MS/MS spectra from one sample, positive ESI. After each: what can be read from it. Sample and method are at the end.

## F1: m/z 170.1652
82.0658 (17), 83.0609 (23), 84.0814 (27), 85.0767 (21), 97.0765 (44, C5H9N2+ (C4H11N lost)), 98.0969 (132, C6H12N+ (C3H8N2 lost)), 99.0921 (46, C5H11N2+ (C4H9N lost)), 108.0811 (17), 111.0920 (104, C6H11N2+ (C3H9N lost)), 112.0761 (35), 112.1124 (20), 113.1078 (15), 124.0871 (23), 125.0714 (25), 125.1076 (212, C7H13N2+ (C2H7N lost)), 127.0869 (19), 141.1026 (16), 142.1339 (31, C7H16N3+ (C2H4 lost)), 152.1177 (34), 153.1027 (64), 153.1386 (721, C9H17N2+ (NH3 lost)), 170.1653 (999, C9H20N3+ precursor)
What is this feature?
The ion is C9H20N3+. (p = 0.99). RT = 19 s

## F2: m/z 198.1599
84.0814 (23), 86.0970 (20), 91.0548 (999, C7H7+), 97.0765 (42, C5H9N2+), 98.0606 (20), 98.0970 (30), 99.0922 (25), 106.0656 (25), 111.0921 (52, C6H11N2+ (C4H9NO lost)), 113.1077 (22), 114.0917 (24), 125.1076 (75, C7H13N2+ (C3H7NO lost)), 126.1280 (29), 127.0867 (24), 127.1231 (31), 138.1029 (22), 139.0869 (45, C7H11N2O+ (C3H9N lost)), 139.1232 (69, C8H15N2+ (C2H5NO lost)), 140.1071 (37), 153.1026 (62, C8H13N2O+ (C2H7N lost)), 153.1387 (135, C9H17N2+ (CH3NO lost)), 155.1177 (26), 180.1130 (33), 180.1496 (49, C10H18N3+ (H2O lost)), 181.1005 (56), 181.1334 (93, C10H17N2O+ (NH3 lost)), 181.1698 (137), 198.1600 (566, C10H20N3O+ precursor)
What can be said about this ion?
Ion formula probably C10H20N3O+. (p = 0.70). RT = 20 s

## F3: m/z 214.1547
82.0655 (43, C5H8N+), 84.0811 (34, C5H10N+), 86.0605 (32, C4H8NO+), 96.0810 (32, C6H10N+), 98.0967 (70, C6H12N+), 100.0761 (34, C5H10NO+), 100.1126 (233, C6H14N+), 110.0965 (37, C7H12N+), 112.0757 (35, C6H10NO+), 112.0873 (34, C5H10N3+), 113.1078 (29, C6H13N2+), 114.0917 (56, C6H12NO+), 124.0761 (102, C7H10NO+ (C3H10N2O lost)), 125.1076 (36, C7H13N2+ (C3H7NO2 lost)), 127.0868 (152, C6H11N2O+ (C4H9NO lost)), 129.1022 (31, C6H13N2O+ (C4H7NO lost)), 132.0558 (31), 137.1072 (84, C8H13N2+ (C2H7NO2 lost)), 138.0914 (31, C8H12NO+ (C2H8N2O lost)), 141.1019 (38, C7H13N2O+ (C3H7NO lost)), 142.0864 (60, C7H12NO2+ (C3H8N2 lost)), 142.1224 (41, C8H16NO+ (C2H4N2O lost)), 143.1175 (43, C7H15N2O+ (C3H5NO lost)), 143.1539 (42, C8H19N2+ (C2HNO2 lost)), 151.1229 (90, C9H15N2+ (CH5NO2 lost)), 152.1068 (43, C9H14NO+ (CH6N2O lost)), 153.1389 (40, C9H17N2+ (CH3NO2 lost)), 155.1178 (76, C8H15N2O+ (C2H5NO lost)), 169.0966 (54), 169.1337 (83, C9H17N2O+ (CH3NO lost)), 169.1698 (71), 173.0820 (64), 179.1178 (257, C10H15N2O+ (H2O + NH3 lost)), 196.1446 (384, C10H18N3O+ (H2O lost)), 197.1284 (279, C10H17N2O2+ (NH3 lost)), 214.1549 (999, C10H20N3O2+ precursor)
What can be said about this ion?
The ion is C10H20N3O2+. (p = 0.93). RT = 21 s

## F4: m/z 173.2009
100.0760 (23), 100.1125 (999, C6H14N+ (C4H11N lost)), 101.0714 (40), 114.0917 (29), 128.1436 (642, C8H18N+ (C2H7N lost)), 155.1178 (63), 173.2000 (29, C10H25N2+ precursor)
Best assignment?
Likely formula C10H24N2 ([M+H]+, ion C10H25N2+). (p = 0.94). RT = 21 s.
Structure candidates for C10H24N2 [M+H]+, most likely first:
- 1-N,1-N,3-N-triethylbutane-1,3-diamine, CCNC(C)CCN(CC)CC: 0.13
- other: 0.87

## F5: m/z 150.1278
82.0531 (6), 82.0660 (8, C5H8N+ (C5H8 lost)), 91.0547 (7, C7H7+ (C3H9N lost)), 97.0766 (7), 107.0612 (12), 107.0733 (23, C7H9N+•), 108.0563 (12), 109.0639 (8), 109.0766 (53), 110.0843 (31), 122.0715 (6), 122.0967 (128, C8H12N+ (C2H4 lost)), 123.0751 (6), 123.0919 (17), 124.0874 (6), 133.0762 (17), 135.1040 (8), 141.0537 (9), 150.1278 (999, C10H16N+ precursor)
Identity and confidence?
The ion is C10H16N+. (p = 1.00). RT = 38 s

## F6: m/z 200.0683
86.0970 (20), 109.0525 (22), 137.1070 (27), 140.9949 (886, C4H6KO3+ (C3H9N lost)), 155.1174 (20), 159.0278 (632), 165.1032 (22), 167.0344 (100), 182.0579 (83, C7H13KNO2+ (H2O lost)), 182.1294 (55), 183.1129 (42), 200.0684 (999, C7H15KNO3+ precursor)
What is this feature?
The ion is C7H15KNO3+. This ion alone may not settle the call. (p = 0.90). RT = 42 s

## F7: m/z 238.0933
86.0355 (19), 124.0511 (22), 127.0613 (36, C4H7N4O+), 140.0566 (18), 154.0724 (20), 165.0647 (78), 165.0772 (27), 168.0882 (19), 175.0620 (19), 177.0644 (147, C7H7N5O+•), 178.0724 (523, C7H8N5O+ (C2H4O2 lost)), 179.0568 (19), 185.0460 (19), 192.0880 (414, C8H10N5O+ (CH2O2 lost)), 193.0591 (35), 193.0744 (53), 194.0673 (275, C7H8N5O2+ (C2H4O lost)), 195.0753 (40), 196.0835 (70, C7H10N5O2+ (C2H2O lost)), 202.0723 (82, C9H8N5O+ (2 H2O lost)), 220.0830 (880, C9H10N5O2+ (H2O lost)), 221.0669 (46, C9H9N4O3+ (NH3 lost)), 238.0934 (999, C9H12N5O3+ precursor)
Annotation?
The ion is C9H12N5O3+. (p = 1.00). RT = 43 s

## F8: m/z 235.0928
75.0560 (982, C2H7N2O+), 85.0292 (67, C4H5O2+), 86.0243 (693, C3H4NO2+), 86.0609 (31), 96.0452 (50, C5H6NO+), 97.0292 (110, C5H5O2+), 99.0562 (56, C4H7N2O+), 101.0605 (24), 103.0507 (999, C3H7N2O2+), 114.0553 (248, C5H8NO2+), 115.0390 (77, C5H7O3+), 118.0866 (952, C5H12NO2+), 124.0393 (20), 124.0879 (46), 127.0510 (46, C5H7N2O2+), 132.0661 (28), 133.0497 (76, C5H9O4+), 148.0884 (22), 177.1143 (20), 177.9932 (24), 194.0681 (44)
What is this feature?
Likely formula C8H14N2O6 ([M+H]+, ion C8H15N2O6+). (p = 0.99). RT = 45 s.
Structure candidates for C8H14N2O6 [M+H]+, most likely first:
- O=CNCC(=O)NC1OC(CO)C(O)C1O: 0.43
- O=CNCC(=O)NC1OCC(O)C(O)C1O (in silico): 0.07
- NC(=O)CN(C=O)C1OC(CO)C(O)C1O: 0.04
- other: 0.46

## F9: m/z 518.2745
85.0767 (24), 86.0606 (119, C4H8NO+), 87.0446 (361, C4H7O2+), 103.0871 (85, C4H11N2O+), 104.0711 (999, C4H10NO2+), 104.1074 (596, C5H14NO+), 119.0858 (318, C9H11+), 135.0804 (53, C9H11O+)
What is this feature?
Formula C27H34F3N5O2 ([M+H]+), rings plus double bonds: 12. No structure assigned. RT = 47 s

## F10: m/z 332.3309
91.0548 (441, C7H7+), 104.1074 (12), 159.0276 (29), 240.2687 (267, C16H34N+ (C7H8 lost)), 304.2246 (9), 332.3310 (999, C23H42N+ precursor)
Annotation?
Benzyl-dimethyl-tetradecylammonium, CCCCCCCCCCCCCC[N+](C)(C)Cc1ccccc1 or a close isomer (C23H42N, [M]+). Likely class: Benzene and substituted derivatives. (p = 0.92). RT = 62 s.
Structure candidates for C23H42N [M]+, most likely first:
- Benzyl-dimethyl-tetradecylammonium, CCCCCCCCCCCCCC[N+](C)(C)Cc1ccccc1: 0.47
- other: 0.53

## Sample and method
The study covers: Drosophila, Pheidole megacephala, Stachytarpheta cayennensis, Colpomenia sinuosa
MS platform: Q Exactive
Preparation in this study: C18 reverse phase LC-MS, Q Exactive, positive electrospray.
Sample metadata: latitude and longitude as deposited: 21.63 N, 158.05 W; extract: methanol-water (4:1); method: C18 reverse phase, positive mode, Q Exactive; material: insect
Study: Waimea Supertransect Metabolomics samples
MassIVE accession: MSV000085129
